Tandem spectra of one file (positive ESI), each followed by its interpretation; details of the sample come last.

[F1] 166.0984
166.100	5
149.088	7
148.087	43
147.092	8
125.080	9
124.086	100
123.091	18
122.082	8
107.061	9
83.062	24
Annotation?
Likely formula C8H11N3O ([M+H]+, ion C8H12N3O+). Observed at 12.2 min.
Assigned peaks: 83.062: C4H7N2+ (loss of C4H5NO); 107.061: C6H7N2+ (loss of C2H5NO); 123.091: C7H11N2+ (loss of HNCO); 124.086: C6H10N3+ (loss of C2H2O); 148.087: C8H10N3+ (loss of H2O)

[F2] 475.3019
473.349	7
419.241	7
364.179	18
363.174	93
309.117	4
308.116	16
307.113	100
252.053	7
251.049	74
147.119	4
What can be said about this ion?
Likely formula C28H43O4P ([M+H]+, ion C28H44O4P+). Class: Organic phosphoric acids and derivatives. Observed at 9.9 min.
Assigned peaks: 147.119: C11H15+; 307.113: C16H20O4P+; 363.174: C20H28O4P+
Ranked candidates for C28H43O4P [M+H]+: bis(2,4-ditert-butylphenyl) hydrogen phosphate, CC(C)(C)c1ccc(OP(=O)(O)Oc2ccc(C(C)(C)C)cc2C(C)(C)C)c(C(C)(C)C)c1 0.30; bis(2,6-ditert-butylphenyl) hydrogen phosphate, CC(C)(C)c1cccc(C(C)(C)C)c1OP(=O)(O)Oc1c(C(C)(C)C)cccc1C(C)(C)C 0.07; CC(C)(C)CC(C)(C)c1ccc(OP(=O)(O)Oc2ccc(C(C)(C)CC(C)(C)C)cc2)cc1 0.04; bis(3,5-ditert-butylphenyl) hydrogen phosphate, CC(C)(C)c1cc(OP(=O)(O)Oc2cc(C(C)(C)C)cc(C(C)(C)C)c2)cc(C(C)(C)C)c1 0.03; not listed 0.56

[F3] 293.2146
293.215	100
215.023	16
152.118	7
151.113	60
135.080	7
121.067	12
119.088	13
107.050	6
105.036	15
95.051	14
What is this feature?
Ion formula C18H29O3+; adduct and structure open. Observed at 6.2 min.
Assigned peaks: 107.050: C7H7O+; 119.088: C9H11+; 121.067: C8H9O+; 135.080: C9H11O+; 151.113: C10H15O+; 293.215: C18H29O3+ (precursor)

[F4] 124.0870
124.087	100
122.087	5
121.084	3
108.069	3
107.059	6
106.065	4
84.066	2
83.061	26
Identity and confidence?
Ion formula C6H10N3+; adduct and structure open. Class: Diazines. Observed at 12.2 min.
Assigned peaks: 83.061: C4H7N2+ (loss of C2H3N); 107.059: C6H7N2+ (loss of NH3); 124.087: C6H10N3+ (precursor)

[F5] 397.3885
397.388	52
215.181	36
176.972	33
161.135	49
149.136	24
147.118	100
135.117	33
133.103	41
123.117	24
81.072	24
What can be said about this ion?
Ion formula C29H49+; adduct and structure open. Class: Steroids and steroid derivatives. Observed at 9.1 min.
Assigned peaks: 81.072: C6H9+; 123.117: C9H15+; 133.103: C10H13+; 135.117: C10H15+; 147.118: C11H15+; 215.181: C16H23+; 397.388: C29H49+ (precursor)
Ranked candidates for C29H52O2 [M+H-2H2O]+: CCC(CCC(C)C1CCC2C3CCC4CC(O)CCC4(C)C3CC(O)C12C)C(C)C 0.06; Stigmastane-3,6-diol, CCC(CCC(C)C1CCC2C3CC(O)C4CC(O)CCC4(C)C3CCC12C)C(C)C 0.05; not listed 0.89

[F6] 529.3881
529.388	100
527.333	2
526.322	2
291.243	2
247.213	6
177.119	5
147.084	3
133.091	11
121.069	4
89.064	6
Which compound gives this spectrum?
No confident match or formula. Observed at 7.1 min.

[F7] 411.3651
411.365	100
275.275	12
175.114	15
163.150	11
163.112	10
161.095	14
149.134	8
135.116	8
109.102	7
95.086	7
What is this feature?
Ion formula C29H47O+; adduct and structure open. Class: Steroids and steroid derivatives. Observed at 10.5 min.
Assigned peaks: 95.086: C7H11+; 109.102: C8H13+; 135.116: C10H15+; 149.134: C11H17+; 161.095: C11H13O+; 163.112: C11H15O+; 163.150: C12H19+; 175.114: C12H15O+; 275.275: C20H35+; 411.365: C29H47O+ (precursor)
Ranked candidates for C29H46O [M+H]+: Stigmasta-4,6-dien-3-one, CCC(CCC(C)C1CCC2C3C=CC4=CC(=O)CCC4(C)C3CCC12C)C(C)C 0.36; Stigmasta-3,5-dien-7-one, CCC(CCC(C)C1CCC2C3C(=O)C=C4C=CCCC4(C)C3CCC12C)C(C)C 0.06; not listed 0.58

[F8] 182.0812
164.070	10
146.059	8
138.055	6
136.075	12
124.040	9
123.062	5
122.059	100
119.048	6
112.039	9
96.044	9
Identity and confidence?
Ion formula C9H12NO3+; adduct and structure open. Observed at 0.3 min.
Assigned peaks: 96.044: C5H6NO+ (loss of C4H6O2); 112.039: C5H6NO2+ (loss of C4H6O); 119.048: C8H7O+ (loss of CH5NO2); 122.059: C7H8NO+ (loss of C2H4O2); 124.040: C6H6NO2+ (loss of C3H6O); 136.075: C8H10NO+ (loss of CH2O2); 138.055: C7H8NO2+ (loss of C2H4O); 146.059: C9H8NO+ (loss of 2 H2O); 164.070: C9H10NO2+ (loss of H2O)

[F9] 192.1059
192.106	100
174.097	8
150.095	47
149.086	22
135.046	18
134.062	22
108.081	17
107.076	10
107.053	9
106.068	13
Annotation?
Formula C8H17NO2S ([M+H]+), rings plus double bonds: 1. No structure assigned. Observed at 2.4 min.
Assigned peaks: 106.068: C4H12NS+ (loss of C4H6O2); 107.053: C4H11OS+ (loss of C4H7NO); 108.081: C7H10N+ (loss of CH8O2S); 134.062: C5H12NOS+ (loss of C3H6O); 135.046: C5H11O2S+ (loss of C3H7N); 150.095: C6H16NOS+ (loss of C2H2O); 174.097: C8H16NOS+ (loss of H2O); 192.106: C8H18NO2S+ (precursor)

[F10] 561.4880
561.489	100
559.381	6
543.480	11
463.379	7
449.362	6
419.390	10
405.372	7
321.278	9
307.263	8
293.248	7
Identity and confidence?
Ion formula C36H65O4+; adduct and structure open. Class: Fatty Acyls. Observed at 6.8 min.
Assigned peaks: 293.248: C19H33O2+; 307.263: C20H35O2+; 321.278: C21H37O2+; 405.372: C27H49O2+; 419.390: C28H51O2+; 449.362: C28H49O4+; 463.379: C29H51O4+ (loss of C7H14); 543.480: C36H63O3+ (loss of H2O); 561.489: C36H65O4+ (precursor)

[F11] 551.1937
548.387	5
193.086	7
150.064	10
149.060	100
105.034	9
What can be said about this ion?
Likely formula C30H30O10 ([M+H]+, ion C30H31O10+). Class: Benzene and substituted derivatives. Observed at 6.7 min.
Assigned peaks: 105.034: C7H5O+; 149.060: C9H9O2+; 193.086: C11H13O3+
Ranked candidates for C30H30O10 [M+H]+: O=C(OCCOCCOC(=O)c1ccccc1C(=O)OCCOCCOC(=O)c1ccccc1)c1ccccc1 (in silico) 0.22; not listed 0.78

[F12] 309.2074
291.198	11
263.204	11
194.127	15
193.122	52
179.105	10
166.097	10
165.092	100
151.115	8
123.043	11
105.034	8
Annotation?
Ion formula C18H29O4+; adduct and structure open. Observed at 6.5 min.
Assigned peaks: 105.034: C7H5O+; 123.043: C7H7O2+; 165.092: C10H13O2+; 179.105: C11H15O2+; 193.122: C12H17O2+; 263.204: C17H27O2+ (loss of CH2O2); 291.198: C18H27O3+ (loss of H2O)

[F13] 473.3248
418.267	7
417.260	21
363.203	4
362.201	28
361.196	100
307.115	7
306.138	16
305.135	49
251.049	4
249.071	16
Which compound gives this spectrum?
Likely formula C29H45O3P ([M+H]+, ion C29H46O3P+). Class: Benzene and substituted derivatives. Observed at 9.3 min.
Assigned peaks: 361.196: C21H30O3P+; 417.260: C25H38O3P+ (loss of C4H8)
Ranked candidates for C29H45O3P [M+H]+: CC(C)(C)c1ccc(OP(C)(=O)Oc2ccc(C(C)(C)C)cc2C(C)(C)C)c(C(C)(C)C)c1 0.25; bis(2,4-ditert-butylphenyl) methyl phosphite, COP(Oc1ccc(C(C)(C)C)cc1C(C)(C)C)Oc1ccc(C(C)(C)C)cc1C(C)(C)C 0.14; Cc1cc(C(C)(C)C)c(OP(O)Oc2ccc(C(C)(C)C)cc2C(C)(C)C)c(C(C)(C)C)c1 0.11; not listed 0.50

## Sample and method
MS platform: maXis
Run type: blank
Method: C18 RP-UPLC maXis Impact positive mode
Keywords: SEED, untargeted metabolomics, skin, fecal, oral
